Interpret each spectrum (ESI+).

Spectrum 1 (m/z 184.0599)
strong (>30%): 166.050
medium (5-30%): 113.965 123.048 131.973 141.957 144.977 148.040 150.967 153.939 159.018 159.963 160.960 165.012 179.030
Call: Unknown. Retention 63 s.

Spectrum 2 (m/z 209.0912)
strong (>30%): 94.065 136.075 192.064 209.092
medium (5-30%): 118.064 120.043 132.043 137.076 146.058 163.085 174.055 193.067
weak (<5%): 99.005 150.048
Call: Level 2: Kynurenine | C10H12N2O3 | [M+H]+ | Nc1ccccc1C(=O)CC(N)C(=O)O. Retention 63 s.
Annotated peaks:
94.065 C6H8N+ (*c1ccccc1N)
118.064 C8H8N+ (loss of C2H5NO3)
120.043 C7H6NO+ (*C(=O)c1ccccc1N)
132.043 C8H6NO+ (loss of C2H7NO2)
136.075 C8H10NO+ (*CC(=O)c1ccccc1N)
146.058 C9H8NO+ (loss of CH5NO2)
163.085 C9H11N2O+ (loss of CH2O2)
174.055 C10H8NO2+ (loss of H2O + NH3)
192.064 C10H10NO3+ (loss of NH3)
209.092 C10H13N2O3+ (precursor)

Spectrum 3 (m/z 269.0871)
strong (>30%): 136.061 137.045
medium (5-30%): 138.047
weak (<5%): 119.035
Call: Inosine, O=c1nc[nH]c2c1ncn2C1OC(CO)C(O)C1O; C10H12N4O5, [M+H]+. No standard was run. Estimated probability 0.91. Retention 64 s.
Structure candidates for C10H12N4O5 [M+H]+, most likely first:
0.91 Inosine, O=c1nc[nH]c2c1ncn2C1OC(CO)C(O)C1O
0.09 not listed
Annotated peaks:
136.061 C4H10NO4+
137.045 C5H5N4O+ (*n1cnc2c(=O)nc[nH]c21)

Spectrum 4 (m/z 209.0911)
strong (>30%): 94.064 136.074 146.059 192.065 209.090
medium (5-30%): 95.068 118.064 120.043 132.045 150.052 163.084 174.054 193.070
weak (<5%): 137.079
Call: Putatively Kynurenine (C10H12N2O3, [M+H]+): Nc1ccccc1C(=O)CC(N)C(=O)O. Retention 64 s.
Annotated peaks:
94.064 C6H8N+ (*c1ccccc1N)
118.064 C8H8N+ (loss of C2H5NO3)
120.043 C7H6NO+ (*C(=O)c1ccccc1N)
136.074 C8H10NO+ (*CC(=O)c1ccccc1N)
146.059 C9H8NO+ (loss of CH5NO2)
174.054 C10H8NO2+ (loss of H2O + NH3)
192.065 C10H10NO3+ (loss of NH3)
209.090 C10H13N2O3+ (precursor)

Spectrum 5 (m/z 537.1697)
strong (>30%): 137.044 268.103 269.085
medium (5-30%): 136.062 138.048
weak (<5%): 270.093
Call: Ion formula C20H25N8O10+; adduct and structure open. Estimated probability 0.91. Retention 68 s.
Structure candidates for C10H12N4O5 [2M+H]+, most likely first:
0.30 Inosine, O=c1nc[nH]c2c1ncn2C1OC(CO)C(O)C1O
0.70 not listed
Annotated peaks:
136.062 C5H6N5+
268.103 C10H14N5O4+

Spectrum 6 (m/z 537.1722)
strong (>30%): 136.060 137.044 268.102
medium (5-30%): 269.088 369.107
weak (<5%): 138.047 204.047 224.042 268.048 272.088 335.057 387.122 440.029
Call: Ion formula C20H25N8O10+; adduct and structure open. Estimated probability 0.91. Retention 69 s.
Structure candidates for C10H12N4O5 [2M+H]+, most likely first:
0.30 Inosine, O=c1nc[nH]c2c1ncn2C1OC(CO)C(O)C1O
0.70 not listed

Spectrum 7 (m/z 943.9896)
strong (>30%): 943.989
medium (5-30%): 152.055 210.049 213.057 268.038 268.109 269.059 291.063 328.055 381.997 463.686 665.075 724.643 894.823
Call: No annotation. Retention 70 s.

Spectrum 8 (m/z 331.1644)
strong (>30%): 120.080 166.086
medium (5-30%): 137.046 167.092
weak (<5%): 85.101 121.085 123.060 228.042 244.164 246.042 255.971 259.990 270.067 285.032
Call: Ion formula C18H23N2O4+; adduct and structure open. Estimated probability 1.00. Retention 72 s.
Annotated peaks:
120.080 C8H10N+
166.086 C9H12NO2+

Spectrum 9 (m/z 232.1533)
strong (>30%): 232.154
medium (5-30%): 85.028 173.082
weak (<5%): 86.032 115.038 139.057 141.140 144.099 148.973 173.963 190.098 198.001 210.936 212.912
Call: Ion formula C11H22NO4+; adduct and structure open. Class: Fatty Acyls. Estimated probability 1.00. Retention 75 s.
Annotated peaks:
85.028 C4H5O2+
232.154 C11H22NO4+ (precursor)

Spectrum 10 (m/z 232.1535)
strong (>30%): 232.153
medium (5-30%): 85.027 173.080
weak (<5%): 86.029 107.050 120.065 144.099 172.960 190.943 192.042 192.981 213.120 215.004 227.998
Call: Ion formula C11H22NO4+; adduct and structure open. Estimated probability 1.00. Retention 76 s.
Annotated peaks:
85.027 C4H5O2+
120.065 C4H10NO3+
173.080 C8H13O4+ (loss of C3H9N)
232.153 C11H22NO4+ (precursor)

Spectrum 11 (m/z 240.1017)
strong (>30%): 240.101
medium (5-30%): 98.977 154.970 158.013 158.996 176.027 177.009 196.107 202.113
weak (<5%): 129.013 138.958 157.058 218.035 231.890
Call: Unknown. Retention 108 s.

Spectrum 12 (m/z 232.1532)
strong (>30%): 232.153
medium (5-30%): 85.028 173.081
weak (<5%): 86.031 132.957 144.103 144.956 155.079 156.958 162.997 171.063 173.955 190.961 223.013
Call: Ion formula C11H22NO4+; adduct and structure open. Estimated probability 1.00. Retention 109 s.
Annotated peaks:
85.028 C4H5O2+
173.081 C8H13O4+ (loss of C3H9N)
232.153 C11H22NO4+ (precursor)

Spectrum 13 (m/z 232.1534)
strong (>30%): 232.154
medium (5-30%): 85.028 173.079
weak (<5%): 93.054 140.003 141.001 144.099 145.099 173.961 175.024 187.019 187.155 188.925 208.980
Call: Ion formula C11H22NO4+; adduct and structure open. Estimated probability 1.00. Retention 111 s.
Annotated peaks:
85.028 C4H5O2+
93.054 C3H9O3+
173.079 C8H13O4+ (loss of C3H9N)
232.154 C11H22NO4+ (precursor)

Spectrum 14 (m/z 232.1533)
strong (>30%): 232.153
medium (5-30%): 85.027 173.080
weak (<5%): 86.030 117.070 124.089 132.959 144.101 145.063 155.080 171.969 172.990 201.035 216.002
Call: [M+H]+ of CAR 4:0, C11H21NO4 (rule-based lipid annotation). Retention 112 s.
Annotated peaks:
85.027 C4H5O2+
144.101 C7H14NO2+ (loss of C4H8O2)
173.080 C8H13O4+ (loss of C3H9N)
232.153 C11H22NO4+ (precursor)

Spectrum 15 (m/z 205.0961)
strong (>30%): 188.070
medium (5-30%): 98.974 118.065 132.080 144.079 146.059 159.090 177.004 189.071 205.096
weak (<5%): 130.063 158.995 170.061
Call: [M+H]+, C11H12N2O2, NC(Cc1c[nH]c2ccccc12)C(=O)O, Tryptophan [level 2] Alternative with the same formula: O=C(O)CNCc1c[nH]c2ccccc12. Retention 126 s.
Annotated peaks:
118.065 C8H8N+ (loss of C3H5NO2)
132.080 C9H10N+ (loss of C2H3NO2)
144.079 C10H10N+ (loss of CH3NO2)
146.059 C9H8NO+ (loss of C2H5NO)
159.090 C10H11N2+ (loss of CH2O2)
188.070 C11H10NO2+ (loss of NH3)
205.096 C11H13N2O2+ (precursor)

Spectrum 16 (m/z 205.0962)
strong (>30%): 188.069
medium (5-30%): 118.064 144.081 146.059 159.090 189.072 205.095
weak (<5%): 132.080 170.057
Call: Neutral formula C11H12N2O2 ([M+H]+); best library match Tryptophan, SMILES NC(Cc1c[nH]c2ccccc12)C(=O)O. The spectrum does not separate it from O=C(O)CNCc1c[nH]c2ccccc12. Retention 129 s.
Annotated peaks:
118.064 C8H8N+ (loss of C3H5NO2)
132.080 C9H10N+ (loss of C2H3NO2)
144.081 C10H10N+ (loss of CH3NO2)
146.059 C9H8NO+ (loss of C2H5NO)
159.090 C10H11N2+ (loss of CH2O2)
188.069 C11H10NO2+ (loss of NH3)
205.095 C11H13N2O2+ (precursor)

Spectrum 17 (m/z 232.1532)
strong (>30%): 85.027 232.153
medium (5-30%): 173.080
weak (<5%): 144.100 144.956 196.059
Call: Fragments are those of a acylcarnitine. Mass fits CAR 4:0, C11H21NO4, as [M+H]+. Retention 131 s.
Annotated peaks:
85.027 C4H5O2+
144.100 C7H14NO2+ (loss of C4H8O2)
173.080 C8H13O4+ (loss of C3H9N)
232.153 C11H22NO4+ (precursor)

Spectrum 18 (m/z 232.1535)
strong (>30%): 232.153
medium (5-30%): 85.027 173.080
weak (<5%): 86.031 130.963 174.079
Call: Ion formula C11H22NO4+; adduct and structure open. Class: Fatty Acyls. Estimated probability 1.00. Retention 133 s.
Annotated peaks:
85.027 C4H5O2+
173.080 C8H13O4+ (loss of C3H9N)
232.153 C11H22NO4+ (precursor)

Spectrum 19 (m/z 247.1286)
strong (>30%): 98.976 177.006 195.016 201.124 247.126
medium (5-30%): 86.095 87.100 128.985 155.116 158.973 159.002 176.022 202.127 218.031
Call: No confident match or formula. Retention 135 s.

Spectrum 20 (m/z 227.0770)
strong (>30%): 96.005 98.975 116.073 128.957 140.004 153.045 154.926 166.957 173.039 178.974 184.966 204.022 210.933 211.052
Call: Not annotated. Retention 140 s.

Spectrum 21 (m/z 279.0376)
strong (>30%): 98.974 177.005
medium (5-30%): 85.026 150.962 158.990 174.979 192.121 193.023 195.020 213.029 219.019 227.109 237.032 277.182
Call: Unassigned. Retention 142 s.

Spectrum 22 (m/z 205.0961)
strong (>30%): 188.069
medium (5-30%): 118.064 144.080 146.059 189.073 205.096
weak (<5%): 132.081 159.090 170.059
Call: Tryptophan, C11H12N2O2, [M+H]+, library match (level 2). SMILES NC(Cc1c[nH]c2ccccc12)C(=O)O Alternative with the same formula: O=C(O)CNCc1c[nH]c2ccccc12. Retention 161 s.
Annotated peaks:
118.064 C8H8N+ (loss of C3H5NO2)
132.081 C9H10N+ (loss of C2H3NO2)
144.080 C10H10N+ (loss of CH3NO2)
146.059 C9H8NO+ (loss of C2H5NO)
159.090 C10H11N2+ (loss of CH2O2)
170.059 C11H8NO+ (loss of H2O + NH3)
188.069 C11H10NO2+ (loss of NH3)
205.096 C11H13N2O2+ (precursor)

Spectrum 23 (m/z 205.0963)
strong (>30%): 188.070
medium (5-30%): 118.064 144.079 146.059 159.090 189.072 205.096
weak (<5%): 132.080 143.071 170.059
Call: [M+H]+ of Tryptophan (C11H12N2O2); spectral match. NC(Cc1c[nH]c2ccccc12)C(=O)O Could also be O=C(O)CNCc1c[nH]c2ccccc12. Retention 165 s.
Annotated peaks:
118.064 C8H8N+ (loss of C3H5NO2)
132.080 C9H10N+ (loss of C2H3NO2)
144.079 C10H10N+ (loss of CH3NO2)
146.059 C9H8NO+ (loss of C2H5NO)
159.090 C10H11N2+ (loss of CH2O2)
170.059 C11H8NO+ (loss of H2O + NH3)
188.070 C11H10NO2+ (loss of NH3)
205.096 C11H13N2O2+ (precursor)

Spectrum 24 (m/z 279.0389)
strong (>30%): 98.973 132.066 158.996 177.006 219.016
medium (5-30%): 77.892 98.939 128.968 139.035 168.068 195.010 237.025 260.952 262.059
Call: Not annotated. Retention 167 s.

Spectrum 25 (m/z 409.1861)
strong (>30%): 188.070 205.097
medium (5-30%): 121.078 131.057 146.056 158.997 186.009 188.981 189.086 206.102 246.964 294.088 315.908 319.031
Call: Ion C22H25N4O4+, likely [M+H]+ of C22H24N4O4; structure open. Estimated probability 0.95. Retention 172 s.
Annotated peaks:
146.056 C4H8N3O3+
188.070 C11H10NO2+
189.086 C7H13N2O4+
205.097 C11H13N2O2+

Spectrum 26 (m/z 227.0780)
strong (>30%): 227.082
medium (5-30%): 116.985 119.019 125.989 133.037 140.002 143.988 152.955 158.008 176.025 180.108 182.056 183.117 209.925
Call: No annotation. Retention 173 s.

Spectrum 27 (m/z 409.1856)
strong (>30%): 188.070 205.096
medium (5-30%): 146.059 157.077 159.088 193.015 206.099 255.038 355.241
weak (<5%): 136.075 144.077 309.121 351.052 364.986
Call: Ion formula C22H25N4O4+; adduct and structure open. Class: Indoles and derivatives. Estimated probability 0.99. Retention 173 s.
Annotated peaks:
136.075 C8H10NO+
144.077 C5H10N3O2+
146.059 C9H8NO+
188.070 C11H10NO2+
205.096 C11H13N2O2+
255.038 C13H7N2O4+
309.121 C18H17N2O3+

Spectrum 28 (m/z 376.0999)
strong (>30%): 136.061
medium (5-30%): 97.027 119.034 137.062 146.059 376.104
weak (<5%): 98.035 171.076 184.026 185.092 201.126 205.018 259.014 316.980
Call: Ion C12H19N5O7P+, likely [M+H]+ of C12H18N5O7P; structure open. Estimated probability 0.90. Retention 175 s.
Structure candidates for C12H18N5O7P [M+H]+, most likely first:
0.26 CCOP(=O)(O)OCC1OC(n2cnc3c(N)ncnc32)C(O)C1O
0.74 not listed
Annotated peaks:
97.027 C5H5O2+
98.035 C3H4N3O+

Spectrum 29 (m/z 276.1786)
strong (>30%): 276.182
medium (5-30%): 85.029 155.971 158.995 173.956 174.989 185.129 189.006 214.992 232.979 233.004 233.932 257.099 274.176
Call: No annotation. Retention 175 s.

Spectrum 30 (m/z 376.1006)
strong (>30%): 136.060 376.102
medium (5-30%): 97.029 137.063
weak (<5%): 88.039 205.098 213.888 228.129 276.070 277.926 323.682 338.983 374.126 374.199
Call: Ion C12H19N5O7P+, likely [M+H]+ of C12H18N5O7P; structure open. Class: Purine nucleotides. Estimated probability 0.92. Retention 176 s.
Structure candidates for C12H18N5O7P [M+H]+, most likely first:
0.26 CCOP(=O)(O)OCC1OC(n2cnc3c(N)ncnc32)C(O)C1O
0.74 not listed

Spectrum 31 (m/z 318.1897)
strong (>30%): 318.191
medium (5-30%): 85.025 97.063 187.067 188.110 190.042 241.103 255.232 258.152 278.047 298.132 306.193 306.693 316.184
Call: Unassigned. Retention 186 s.

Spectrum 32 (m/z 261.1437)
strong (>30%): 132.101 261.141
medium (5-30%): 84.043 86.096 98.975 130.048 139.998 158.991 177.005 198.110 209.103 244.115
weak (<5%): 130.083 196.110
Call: Formula C11H20N2O5, ion [M+H]+. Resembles gamma-Glutamylleucine (CC(C)CC(NC(=O)CCC(N)C(=O)O)C(=O)O) but not peak for peak; possibly an isomer. Retention 190 s.
Annotated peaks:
84.043 C4H6NO+
86.096 C5H12N+
130.048 C5H8NO3+
132.101 C6H14NO2+
198.110 C10H16NO3+ (loss of CH5NO2)
244.115 C11H18NO5+ (loss of NH3)
261.141 C11H21N2O5+ (precursor)

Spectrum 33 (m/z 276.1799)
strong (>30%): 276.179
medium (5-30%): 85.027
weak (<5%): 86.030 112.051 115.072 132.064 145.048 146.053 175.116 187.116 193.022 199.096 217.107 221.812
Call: Ion formula C13H26NO5+; adduct and structure open. Estimated probability 1.00. Retention 191 s.
Annotated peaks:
85.027 C4H5O2+
132.064 C5H10NO3+
145.048 C6H9O4+
199.096 C10H15O4+ (loss of C3H11NO)
217.107 C10H17O5+ (loss of C3H9N)
276.179 C13H26NO5+ (precursor)

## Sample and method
Source: Mus musculus
Instrument: maXis
This injection: health: autism spectrum disorder model
Dataset: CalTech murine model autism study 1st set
